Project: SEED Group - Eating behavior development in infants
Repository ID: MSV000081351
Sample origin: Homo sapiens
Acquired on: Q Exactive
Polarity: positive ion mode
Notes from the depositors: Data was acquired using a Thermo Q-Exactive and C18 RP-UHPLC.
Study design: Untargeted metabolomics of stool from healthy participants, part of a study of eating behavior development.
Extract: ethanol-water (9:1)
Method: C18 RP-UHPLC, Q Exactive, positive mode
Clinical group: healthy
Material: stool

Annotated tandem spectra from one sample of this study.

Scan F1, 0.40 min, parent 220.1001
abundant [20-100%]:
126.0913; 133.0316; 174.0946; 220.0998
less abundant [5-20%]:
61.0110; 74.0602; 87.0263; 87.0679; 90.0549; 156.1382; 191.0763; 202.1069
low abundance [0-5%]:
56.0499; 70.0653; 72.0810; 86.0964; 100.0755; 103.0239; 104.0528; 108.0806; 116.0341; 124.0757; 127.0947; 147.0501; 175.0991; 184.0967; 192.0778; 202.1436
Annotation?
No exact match. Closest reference: Methionine, CSCCC(N)C(=O)O ([M+H]+ 150.0583), shifted by +70.0419 (+C4H6O). Likely C9H17NO3S, observed as [M+H]+. Treat the relationship as a lead only.
Peak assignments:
  220.0998: C9H18NO3S+ (precursor)
  174.0946: C8H16NOS+ (loss of CH2O2)
  133.0316: C5H9O2S+ (loss of C4H9NO)
  126.0913: C7H12NO+ (loss of C2H6O2S)
  104.0528: C4H10NS+
  87.0263: C4H7S+
  70.0653: C4H8N+
  61.0110: C2H5S+
  56.0499: C3H6N+

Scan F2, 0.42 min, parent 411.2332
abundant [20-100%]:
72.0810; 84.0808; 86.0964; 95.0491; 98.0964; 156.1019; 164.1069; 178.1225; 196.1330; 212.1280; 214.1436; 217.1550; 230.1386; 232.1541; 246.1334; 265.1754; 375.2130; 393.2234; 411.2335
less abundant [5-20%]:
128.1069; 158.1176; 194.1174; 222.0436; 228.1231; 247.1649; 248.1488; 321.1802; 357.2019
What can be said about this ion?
Likely formula C17H34N2O9 ([M+H]+, ion C17H35N2O9+). Confidence 0.93.
Peak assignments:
  411.2335: C17H35N2O9+ (precursor)
  393.2234: C17H33N2O8+ (loss of H2O)
  375.2130: C17H31N2O7+ (loss of 2 H2O)
  357.2019: C17H29N2O6+ (loss of 3 H2O)
  321.1802: C17H25N2O4+ (loss of H10O5)
  265.1754: C11H25N2O5+
  248.1488: C11H22NO5+
  247.1649: C11H23N2O4+
  246.1334: C11H20NO5+
  232.1541: C11H22NO4+
  230.1386: C11H20NO4+
  217.1550: C10H21N2O3+
  214.1436: C11H20NO3+
  212.1280: C11H18NO3+
  196.1330: C11H18NO2+
  194.1174: C11H16NO2+
  178.1225: C11H16NO+
  164.1069: C10H14NO+
  158.1176: C8H16NO2+
  156.1019: C8H14NO2+
  128.1069: C7H14NO+
  98.0964: C6H12N+
  95.0491: C6H7O+
  86.0964: C5H12N+
  84.0808: C5H10N+
  72.0810: C4H10N+

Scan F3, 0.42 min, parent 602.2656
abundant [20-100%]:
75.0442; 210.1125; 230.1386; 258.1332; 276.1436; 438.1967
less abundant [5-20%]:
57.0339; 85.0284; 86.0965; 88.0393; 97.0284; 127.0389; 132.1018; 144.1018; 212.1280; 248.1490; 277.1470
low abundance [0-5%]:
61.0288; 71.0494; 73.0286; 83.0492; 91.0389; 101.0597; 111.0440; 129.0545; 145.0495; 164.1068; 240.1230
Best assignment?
Ion formula C24H44NO16+; adduct and structure open. Confidence 0.92.
Peak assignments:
  438.1967: C18H32NO11+
  276.1436: C12H22NO6+
  258.1332: C12H20NO5+
  248.1490: C11H22NO5+
  230.1386: C11H20NO4+
  212.1280: C11H18NO3+
  210.1125: C11H16NO3+
  164.1068: C10H14NO+
  145.0495: C6H9O4+
  144.1018: C7H14NO2+
  132.1018: C6H14NO2+
  129.0545: C6H9O3+
  127.0389: C6H7O3+
  97.0284: C5H5O2+
  91.0389: C3H7O3+
  88.0393: C3H6NO2+
  86.0965: C5H12N+
  85.0284: C4H5O2+
  75.0442: C3H7O2+
  57.0339: C3H5O+

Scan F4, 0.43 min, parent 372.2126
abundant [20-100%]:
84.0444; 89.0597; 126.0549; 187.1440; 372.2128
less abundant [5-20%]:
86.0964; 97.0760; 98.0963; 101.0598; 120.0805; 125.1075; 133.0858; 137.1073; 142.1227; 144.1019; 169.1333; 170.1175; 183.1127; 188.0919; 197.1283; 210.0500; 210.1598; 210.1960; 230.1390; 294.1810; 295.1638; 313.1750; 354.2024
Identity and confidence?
Ion formula C17H30N3O6+; adduct and structure open. Confidence 0.93.
Peak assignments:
  372.2128: C17H30N3O6+ (precursor)
  354.2024: C17H28N3O5+ (loss of H2O)
  313.1750: C15H25N2O5+ (loss of C2H5NO)
  295.1638: C15H23N2O4+ (loss of C2H7NO2)
  294.1810: C15H24N3O3+ (loss of C2H6O3)
  230.1390: C11H20NO4+
  210.1960: C12H24N3+
  210.1598: C11H20N3O+
  197.1283: C10H17N2O2+
  188.0919: C8H14NO4+
  187.1440: C9H19N2O2+
  183.1127: C9H15N2O2+
  170.1175: C9H16NO2+
  169.1333: C9H17N2O+
  144.1019: C7H14NO2+
  142.1227: C8H16NO+
  137.1073: C8H13N2+
  126.0549: C6H8NO2+
  125.1075: C7H13N2+
  120.0805: C8H10N+
  101.0598: C5H9O2+
  98.0963: C6H12N+
  97.0760: C5H9N2+
  89.0597: C4H9O2+
  86.0964: C5H12N+
  84.0444: C4H6NO+

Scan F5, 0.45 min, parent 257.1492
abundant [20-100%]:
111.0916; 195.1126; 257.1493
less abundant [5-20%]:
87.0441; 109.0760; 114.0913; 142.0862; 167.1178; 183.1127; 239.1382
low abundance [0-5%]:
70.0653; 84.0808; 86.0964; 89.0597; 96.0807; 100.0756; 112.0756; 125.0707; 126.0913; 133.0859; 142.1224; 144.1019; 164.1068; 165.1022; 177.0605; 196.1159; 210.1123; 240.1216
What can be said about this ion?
Likely formula C12H20N2O4 ([M+H]+, ion C12H21N2O4+). Confidence 0.90.
Peak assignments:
  257.1493: C12H21N2O4+ (precursor)
  239.1382: C12H19N2O3+ (loss of H2O)
  210.1123: C11H16NO3+ (loss of CH5NO)
  195.1126: C10H15N2O2+ (loss of C2H6O2)
  183.1127: C9H15N2O2+ (loss of C3H6O2)
  167.1178: C9H15N2O+ (loss of C3H6O3)
  165.1022: C9H13N2O+ (loss of C3H8O3)
  164.1068: C10H14NO+ (loss of C2H7NO3)
  144.1019: C7H14NO2+
  142.1224: C8H16NO+
  142.0862: C7H12NO2+
  126.0913: C7H12NO+
  125.0707: C6H9N2O+
  114.0913: C6H12NO+
  112.0756: C6H10NO+
  111.0916: C6H11N2+
  109.0760: C6H9N2+
  100.0756: C5H10NO+
  96.0807: C6H10N+
  89.0597: C4H9O2+
  87.0441: C4H7O2+
  86.0964: C5H12N+
  84.0808: C5H10N+
  70.0653: C4H8N+

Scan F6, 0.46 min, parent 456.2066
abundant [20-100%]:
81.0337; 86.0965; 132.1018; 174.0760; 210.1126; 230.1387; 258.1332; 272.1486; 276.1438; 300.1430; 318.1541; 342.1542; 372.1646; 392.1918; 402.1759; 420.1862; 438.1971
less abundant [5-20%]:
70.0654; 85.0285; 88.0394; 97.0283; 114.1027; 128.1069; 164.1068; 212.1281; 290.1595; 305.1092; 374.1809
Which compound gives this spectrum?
Ion formula C18H34NO12+; adduct and structure open. Class: Carboxylic acids and derivatives. Confidence 0.99.
Peak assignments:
  438.1971: C18H32NO11+ (loss of H2O)
  420.1862: C18H30NO10+ (loss of 2 H2O)
  402.1759: C18H28NO9+ (loss of 3 H2O)
  392.1918: C17H30NO9+ (loss of CH2O2 + H2O)
  374.1809: C17H28NO8+ (loss of CH6O4)
  372.1646: C17H26NO8+ (loss of CH8O4)
  342.1542: C16H24NO7+
  318.1541: C14H24NO7+
  305.1092: C12H19NO8+•
  290.1595: C13H24NO6+
  276.1438: C12H22NO6+
  272.1486: C13H22NO5+
  258.1332: C12H20NO5+
  230.1387: C11H20NO4+
  212.1281: C11H18NO3+
  210.1126: C11H16NO3+
  174.0760: C7H12NO4+
  164.1068: C10H14NO+
  132.1018: C6H14NO2+
  128.1069: C7H14NO+
  97.0283: C5H5O2+
  88.0394: C3H6NO2+
  86.0965: C5H12N+
  85.0285: C4H5O2+
  81.0337: C5H5O+
  70.0654: C4H8N+

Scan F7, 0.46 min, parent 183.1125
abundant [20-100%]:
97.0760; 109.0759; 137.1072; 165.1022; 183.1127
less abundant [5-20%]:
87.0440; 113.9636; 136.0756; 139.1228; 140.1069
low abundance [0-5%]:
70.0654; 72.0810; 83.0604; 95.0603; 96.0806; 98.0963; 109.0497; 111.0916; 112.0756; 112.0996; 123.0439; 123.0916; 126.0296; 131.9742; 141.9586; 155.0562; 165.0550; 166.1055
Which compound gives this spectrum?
Ion formula C9H15N2O2+; adduct and structure open. Confidence 0.98.
Peak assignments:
  183.1127: C9H15N2O2+ (precursor)
  165.1022: C9H13N2O+ (loss of H2O)
  140.1069: C8H14NO+ (loss of HNCO)
  139.1228: C8H15N2+ (loss of CO2)
  137.1072: C8H13N2+ (loss of CH2O2)
  136.0756: C8H10NO+ (loss of CH5NO)
  112.0756: C6H10NO+ (loss of C3H5NO)
  111.0916: C6H11N2+ (loss of C3H4O2)
  109.0759: C6H9N2+ (loss of C3H6O2)
  98.0963: C6H12N+ (loss of C3H3NO2)
  97.0760: C5H9N2+ (loss of C4H6O2)
  96.0806: C6H10N+ (loss of C3H5NO2)
  87.0440: C4H7O2+ (loss of C5H8N2)
  83.0604: C4H7N2+

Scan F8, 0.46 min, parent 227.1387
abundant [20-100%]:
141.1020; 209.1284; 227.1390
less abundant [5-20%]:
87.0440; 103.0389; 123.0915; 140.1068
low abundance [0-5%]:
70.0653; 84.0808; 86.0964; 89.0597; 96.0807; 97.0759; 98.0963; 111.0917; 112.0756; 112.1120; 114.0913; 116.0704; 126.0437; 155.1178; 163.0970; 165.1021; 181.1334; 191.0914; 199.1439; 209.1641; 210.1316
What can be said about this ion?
Likely formula C11H18N2O3 ([M+H]+, ion C11H19N2O3+). Confidence 0.84.
Peak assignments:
  227.1390: C11H19N2O3+ (precursor)
  209.1284: C11H17N2O2+ (loss of H2O)
  199.1439: C10H19N2O2+ (loss of CO)
  181.1334: C10H17N2O+ (loss of CH2O2)
  165.1021: C9H13N2O+ (loss of C2H6O2)
  141.1020: C7H13N2O+ (loss of C4H6O2)
  140.1068: C8H14NO+ (loss of C3H5NO2)
  123.0915: C7H11N2+
  114.0913: C6H12NO+
  112.0756: C6H10NO+
  111.0917: C6H11N2+
  103.0389: C4H7O3+
  98.0963: C6H12N+
  97.0759: C5H9N2+
  96.0807: C6H10N+
  87.0440: C4H7O2+
  86.0964: C5H12N+
  70.0653: C4H8N+

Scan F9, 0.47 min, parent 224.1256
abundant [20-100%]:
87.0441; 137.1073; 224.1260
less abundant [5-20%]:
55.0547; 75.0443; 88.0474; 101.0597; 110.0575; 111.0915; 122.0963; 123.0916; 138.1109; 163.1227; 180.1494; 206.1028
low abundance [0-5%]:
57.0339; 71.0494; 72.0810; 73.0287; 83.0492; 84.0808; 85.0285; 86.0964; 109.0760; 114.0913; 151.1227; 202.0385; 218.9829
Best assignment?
Ion formula C10H19NNaO3+; adduct and structure open. Another ion of the same compound would help confirm this. Confidence 0.91.
Peak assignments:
  224.1260: C10H19NNaO3+ (precursor)
  122.0963: C8H12N+
  114.0913: C6H12NO+
  110.0575: C4H9NNaO+
  101.0597: C5H9O2+
  87.0441: C4H7O2+
  83.0492: C5H7O+
  75.0443: C3H7O2+
  57.0339: C3H5O+
  55.0547: C4H7+

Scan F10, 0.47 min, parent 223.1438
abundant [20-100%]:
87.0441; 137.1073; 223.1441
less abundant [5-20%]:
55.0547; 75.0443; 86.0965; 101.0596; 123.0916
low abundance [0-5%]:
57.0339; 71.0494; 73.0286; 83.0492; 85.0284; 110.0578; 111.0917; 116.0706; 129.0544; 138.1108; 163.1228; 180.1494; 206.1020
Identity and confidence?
Ion formula C12H19N2O2+; adduct and structure open. Confidence 0.97.
Peak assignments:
  223.1441: C12H19N2O2+ (precursor)
  137.1073: C8H13N2+ (loss of C4H6O2)
  123.0916: C7H11N2+
  116.0706: C5H10NO2+
  101.0596: C5H9O2+
  87.0441: C4H7O2+
  86.0965: C5H12N+
  83.0492: C5H7O+
  75.0443: C3H7O2+
  55.0547: C4H7+

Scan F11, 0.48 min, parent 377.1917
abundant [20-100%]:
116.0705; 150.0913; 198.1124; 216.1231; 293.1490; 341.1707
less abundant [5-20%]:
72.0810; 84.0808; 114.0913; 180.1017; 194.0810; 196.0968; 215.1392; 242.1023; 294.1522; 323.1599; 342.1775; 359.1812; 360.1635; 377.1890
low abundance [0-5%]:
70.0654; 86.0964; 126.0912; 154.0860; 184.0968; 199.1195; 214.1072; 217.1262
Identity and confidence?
Likely formula C16H28N2O8 ([M+H]+, ion C16H29N2O8+). Confidence 0.90.
Ranked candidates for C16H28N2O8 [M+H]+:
  0.09 CC(C)C(NCC(=O)C(O)C(O)C(O)CO)C(=O)N1CCCC1C(=O)O (in silico)
  0.05 CC(C)C(NCC1(O)OC(CO)C(O)C1O)C(=O)N1CCCC1C(=O)O (in silico)
  0.86 none of these
Peak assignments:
  377.1890: C16H29N2O8+ (precursor)
  359.1812: C16H27N2O7+ (loss of H2O)
  341.1707: C16H25N2O6+ (loss of 2 H2O)
  323.1599: C16H23N2O5+ (loss of 3 H2O)
  293.1490: C15H21N2O4+ (loss of CH8O4)
  242.1023: C11H16NO5+
  216.1231: C10H18NO4+
  215.1392: C10H19N2O3+
  214.1072: C10H16NO4+
  198.1124: C10H16NO3+
  196.0968: C10H14NO3+
  194.0810: C10H12NO3+
  184.0968: C9H14NO3+
  180.1017: C10H14NO2+
  150.0913: C9H12NO+
  116.0705: C5H10NO2+
  114.0913: C6H12NO+
  86.0964: C5H12N+
  84.0808: C5H10N+
  72.0810: C4H10N+
  70.0654: C4H8N+

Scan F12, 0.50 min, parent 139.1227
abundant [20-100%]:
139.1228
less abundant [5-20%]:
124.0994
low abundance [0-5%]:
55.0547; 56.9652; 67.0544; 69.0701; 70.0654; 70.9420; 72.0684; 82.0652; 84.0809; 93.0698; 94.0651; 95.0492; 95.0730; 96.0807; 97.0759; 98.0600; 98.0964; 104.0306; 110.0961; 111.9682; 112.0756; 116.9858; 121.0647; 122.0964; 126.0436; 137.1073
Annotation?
Ion formula C8H15N2+; adduct and structure open. Confidence 0.90.
Peak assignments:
  139.1228: C8H15N2+ (precursor)
  122.0964: C8H12N+ (loss of NH3)
  110.0961: C7H12N+ (loss of CH3N)
  98.0964: C6H12N+ (loss of C2H3N)
  97.0759: C5H9N2+ (loss of C3H6)
  96.0807: C6H10N+ (loss of C2H5N)
  94.0651: C6H8N+ (loss of C2H7N)
  93.0698: C7H9+ (loss of CH6N2)
  84.0809: C5H10N+ (loss of C3H5N)
  82.0652: C5H8N+ (loss of C3H7N)
  70.0654: C4H8N+ (loss of C4H7N)
  69.0701: C5H9+ (loss of C3H6N2)
  67.0544: C5H7+ (loss of C3H8N2)
  55.0547: C4H7+ (loss of C4H8N2)

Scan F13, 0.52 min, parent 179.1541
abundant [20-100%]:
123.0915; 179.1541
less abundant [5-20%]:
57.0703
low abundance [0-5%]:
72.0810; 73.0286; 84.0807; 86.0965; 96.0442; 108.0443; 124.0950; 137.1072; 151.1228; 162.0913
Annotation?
Ion formula C11H19N2+; adduct and structure open. Confidence 1.00.
Peak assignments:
  179.1541: C11H19N2+ (precursor)
  137.1072: C8H13N2+ (loss of C3H6)
  123.0915: C7H11N2+ (loss of C4H8)
  57.0703: C4H9+

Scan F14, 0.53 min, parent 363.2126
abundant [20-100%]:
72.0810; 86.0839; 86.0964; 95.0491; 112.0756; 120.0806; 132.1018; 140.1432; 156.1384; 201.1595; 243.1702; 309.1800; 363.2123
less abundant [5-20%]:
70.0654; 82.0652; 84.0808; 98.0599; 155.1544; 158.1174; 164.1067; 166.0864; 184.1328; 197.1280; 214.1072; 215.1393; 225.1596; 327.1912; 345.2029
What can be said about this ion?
Tentative composition C16H31N2O7+. Confidence 0.59.
Peak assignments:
  363.2123: C16H31N2O7+ (precursor)
  345.2029: C16H29N2O6+ (loss of H2O)
  327.1912: C16H27N2O5+ (loss of 2 H2O)
  309.1800: C16H25N2O4+ (loss of 3 H2O)
  243.1702: C12H23N2O3+
  225.1596: C12H21N2O2+
  215.1393: C10H19N2O3+
  214.1072: C10H16NO4+
  201.1595: C10H21N2O2+
  197.1280: C10H17N2O2+
  184.1328: C10H18NO2+
  166.0864: C9H12NO2+
  164.1067: C10H14NO+
  158.1174: C8H16NO2+
  156.1384: C9H18NO+
  155.1544: C9H19N2+
  140.1432: C9H18N+
  132.1018: C6H14NO2+
  120.0806: C8H10N+
  112.0756: C6H10NO+
  98.0599: C5H8NO+
  95.0491: C6H7O+
  86.0964: C5H12N+
  84.0808: C5H10N+
  82.0652: C5H8N+
  72.0810: C4H10N+
  70.0654: C4H8N+

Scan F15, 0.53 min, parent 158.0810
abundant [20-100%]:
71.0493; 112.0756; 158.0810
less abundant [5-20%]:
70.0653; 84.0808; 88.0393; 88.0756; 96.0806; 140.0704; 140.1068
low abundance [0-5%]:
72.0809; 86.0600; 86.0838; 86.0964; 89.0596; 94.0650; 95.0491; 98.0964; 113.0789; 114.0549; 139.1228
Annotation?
Likely formula C7H11NO3 ([M+H]+, ion C7H12NO3+). Confidence 0.81.
Peak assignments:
  158.0810: C7H12NO3+ (precursor)
  140.0704: C7H10NO2+ (loss of H2O)
  112.0756: C6H10NO+ (loss of CH2O2)
  96.0806: C6H10N+ (loss of CH2O3)
  88.0756: C4H10NO+ (loss of C3H2O2)
  88.0393: C3H6NO2+ (loss of C4H6O)
  84.0808: C5H10N+ (loss of C2H2O3)
  71.0493: C4H7O+ (loss of C3H5NO2)
  70.0653: C4H8N+ (loss of C3H4O3)

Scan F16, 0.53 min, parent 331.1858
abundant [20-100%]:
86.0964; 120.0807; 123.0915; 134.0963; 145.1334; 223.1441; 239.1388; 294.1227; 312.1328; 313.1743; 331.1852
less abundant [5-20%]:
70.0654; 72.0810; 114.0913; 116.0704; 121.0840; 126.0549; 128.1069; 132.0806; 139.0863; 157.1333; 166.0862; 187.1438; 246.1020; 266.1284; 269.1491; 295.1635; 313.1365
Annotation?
Tentative composition C15H27N2O6+. Confidence 0.83.
Ranked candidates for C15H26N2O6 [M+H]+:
  0.14 CC(C)CC(NC(=O)C1OC1C(=O)O)C(=O)NCCCCCO
  0.12 CC12CN3CC(C)(CN(C1)C3C(O)C(O)C(O)C(O)CO)C2=O
  0.04 COCc1cc(CC2CCC(O)C(CNCC(O)CO)O2)no1
  0.70 none of these
Peak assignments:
  331.1852: C15H27N2O6+ (precursor)
  313.1743: C15H25N2O5+ (loss of H2O)
  269.1491: C13H21N2O4+ (loss of C2H6O2)
  239.1388: C12H19N2O3+ (loss of C3H8O3)
  223.1441: C12H19N2O2+
  187.1438: C9H19N2O2+
  166.0862: C9H12NO2+
  157.1333: C8H17N2O+
  145.1334: C7H17N2O+
  139.0863: C7H11N2O+
  134.0963: C9H12N+
  132.0806: C9H10N+
  128.1069: C7H14NO+
  126.0549: C6H8NO2+
  123.0915: C7H11N2+
  120.0807: C8H10N+
  116.0704: C5H10NO2+
  114.0913: C6H12NO+
  86.0964: C5H12N+
  72.0810: C4H10N+
  70.0654: C4H8N+

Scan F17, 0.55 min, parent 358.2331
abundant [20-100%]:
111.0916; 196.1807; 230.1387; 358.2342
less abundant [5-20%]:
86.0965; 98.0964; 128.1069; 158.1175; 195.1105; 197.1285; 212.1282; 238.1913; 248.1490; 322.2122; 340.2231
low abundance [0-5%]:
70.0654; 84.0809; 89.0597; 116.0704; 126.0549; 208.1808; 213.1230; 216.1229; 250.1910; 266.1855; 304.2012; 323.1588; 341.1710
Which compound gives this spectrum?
Tentative composition C17H32N3O5+. Another ion of the same compound would help confirm this. Confidence 0.61.
Peak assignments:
  358.2342: C17H32N3O5+ (precursor)
  340.2231: C17H30N3O4+ (loss of H2O)
  322.2122: C17H28N3O3+ (loss of 2 H2O)
  304.2012: C17H26N3O2+ (loss of 3 H2O)
  266.1855: C14H24N3O2+ (loss of C3H8O3)
  250.1910: C14H24N3O+
  248.1490: C11H22NO5+
  238.1913: C13H24N3O+
  230.1387: C11H20NO4+
  216.1229: C10H18NO4+
  213.1230: C10H17N2O3+
  212.1282: C11H18NO3+
  208.1808: C12H22N3+
  197.1285: C10H17N2O2+
  196.1807: C11H22N3+
  158.1175: C8H16NO2+
  128.1069: C7H14NO+
  126.0549: C6H8NO2+
  116.0704: C5H10NO2+
  111.0916: C6H11N2+
  98.0964: C6H12N+
  86.0965: C5H12N+
  84.0809: C5H10N+
  70.0654: C4H8N+

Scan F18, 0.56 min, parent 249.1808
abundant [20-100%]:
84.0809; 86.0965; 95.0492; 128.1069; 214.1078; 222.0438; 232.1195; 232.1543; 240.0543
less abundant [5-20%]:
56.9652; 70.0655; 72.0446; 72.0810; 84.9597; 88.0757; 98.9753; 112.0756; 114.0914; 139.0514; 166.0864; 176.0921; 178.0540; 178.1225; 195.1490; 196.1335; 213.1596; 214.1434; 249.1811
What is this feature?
Ion formula C11H25N2O4+; adduct and structure open. Confidence 0.96.
Peak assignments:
  249.1811: C11H25N2O4+ (precursor)
  232.1543: C11H22NO4+ (loss of NH3)
  214.1434: C11H20NO3+ (loss of H2O + NH3)
  213.1596: C11H21N2O2+ (loss of 2 H2O)
  196.1335: C11H18NO2+ (loss of 2 H2O + NH3)
  195.1490: C11H19N2O+ (loss of 3 H2O)
  178.1225: C11H16NO+ (loss of H9NO3)
  176.0921: C7H14NO4+ (loss of C4H11N)
  128.1069: C7H14NO+
  114.0914: C6H12NO+
  112.0756: C6H10NO+
  95.0492: C6H7O+
  88.0757: C4H10NO+
  86.0965: C5H12N+
  84.0809: C5H10N+
  72.0810: C4H10N+
  72.0446: C3H6NO+
  70.0655: C4H8N+

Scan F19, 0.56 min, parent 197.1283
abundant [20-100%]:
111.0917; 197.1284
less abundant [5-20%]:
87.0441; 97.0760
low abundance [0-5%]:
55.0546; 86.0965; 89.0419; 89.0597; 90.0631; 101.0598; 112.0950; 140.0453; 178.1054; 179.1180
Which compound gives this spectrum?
Ion formula C10H17N2O2+; adduct and structure open. Confidence 1.00.
Peak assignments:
  197.1284: C10H17N2O2+ (precursor)
  179.1180: C10H15N2O+ (loss of H2O)
  111.0917: C6H11N2+ (loss of C4H6O2)
  97.0760: C5H9N2+
  87.0441: C4H7O2+
  86.0965: C5H12N+

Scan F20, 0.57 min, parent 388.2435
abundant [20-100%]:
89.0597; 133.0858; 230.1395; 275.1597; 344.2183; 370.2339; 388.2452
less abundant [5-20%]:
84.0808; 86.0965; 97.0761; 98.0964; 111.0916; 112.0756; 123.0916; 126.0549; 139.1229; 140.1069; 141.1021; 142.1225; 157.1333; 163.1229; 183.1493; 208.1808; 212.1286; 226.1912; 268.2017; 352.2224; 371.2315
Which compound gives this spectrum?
Tentative composition C18H34N3O6+. Confidence 0.82.
Peak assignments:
  388.2452: C18H34N3O6+ (precursor)
  370.2339: C18H32N3O5+ (loss of H2O)
  352.2224: C18H30N3O4+ (loss of 2 H2O)
  344.2183: C16H30N3O5+ (loss of C2H4O)
  275.1597: C12H23N2O5+
  268.2017: C14H26N3O2+
  230.1395: C11H20NO4+
  226.1912: C12H24N3O+
  212.1286: C11H18NO3+
  208.1808: C12H22N3+
  183.1493: C10H19N2O+
  163.1229: C10H15N2+
  157.1333: C8H17N2O+
  142.1225: C8H16NO+
  141.1021: C7H13N2O+
  140.1069: C8H14NO+
  139.1229: C8H15N2+
  126.0549: C6H8NO2+
  123.0916: C7H11N2+
  112.0756: C6H10NO+
  111.0916: C6H11N2+
  98.0964: C6H12N+
  97.0761: C5H9N2+
  89.0597: C4H9O2+
  86.0965: C5H12N+
  84.0808: C5H10N+

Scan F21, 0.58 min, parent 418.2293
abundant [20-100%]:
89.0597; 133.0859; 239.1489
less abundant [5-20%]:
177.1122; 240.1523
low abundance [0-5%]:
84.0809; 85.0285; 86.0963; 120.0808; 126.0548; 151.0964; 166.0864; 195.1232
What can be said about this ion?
Likely formula C16H32O11 ([M+NH4]+, ion C16H36NO11+). Confidence 0.99.
Ranked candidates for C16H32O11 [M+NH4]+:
  0.20 OCCOCCOCCOCCOCCOC1OC(CO)C(O)C(O)C1O (in silico)
  0.80 none of these
Peak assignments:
  239.1489: C10H23O6+
  177.1122: C8H17O4+
  151.0964: C6H15O4+
  89.0597: C4H9O2+

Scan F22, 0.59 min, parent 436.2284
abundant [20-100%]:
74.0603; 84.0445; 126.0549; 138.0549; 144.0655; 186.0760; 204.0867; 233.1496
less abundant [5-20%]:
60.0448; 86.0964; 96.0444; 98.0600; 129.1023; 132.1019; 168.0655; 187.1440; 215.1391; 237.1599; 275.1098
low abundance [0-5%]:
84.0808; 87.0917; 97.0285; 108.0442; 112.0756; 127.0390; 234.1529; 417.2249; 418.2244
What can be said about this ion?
Likely formula C18H33N3O9 ([M+H]+, ion C18H34N3O9+). Confidence 0.99.
Ranked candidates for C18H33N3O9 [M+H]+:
  0.10 CC(=O)NC1C(OC(C)C(N)C(=O)NC(CC(C)C)C(=O)O)OC(CO)C(O)C1O (in silico)
  0.06 CCC(C)C(NC(=O)C(N)C(C)OC1OC(CO)C(O)C(O)C1NC(C)=O)C(=O)O (in silico)
  0.84 none of these
Peak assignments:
  237.1599: C13H21N2O2+
  233.1496: C10H21N2O4+
  215.1391: C10H19N2O3+
  204.0867: C8H14NO5+
  187.1440: C9H19N2O2+
  186.0760: C8H12NO4+
  168.0655: C8H10NO3+
  144.0655: C6H10NO3+
  138.0549: C7H8NO2+
  132.1019: C6H14NO2+
  129.1023: C6H13N2O+
  127.0390: C6H7O3+
  126.0549: C6H8NO2+
  112.0756: C6H10NO+
  108.0442: C6H6NO+
  98.0600: C5H8NO+
  97.0285: C5H5O2+
  96.0444: C5H6NO+
  86.0964: C5H12N+
  84.0445: C4H6NO+
  74.0603: C3H8NO+
  60.0448: C2H6NO+
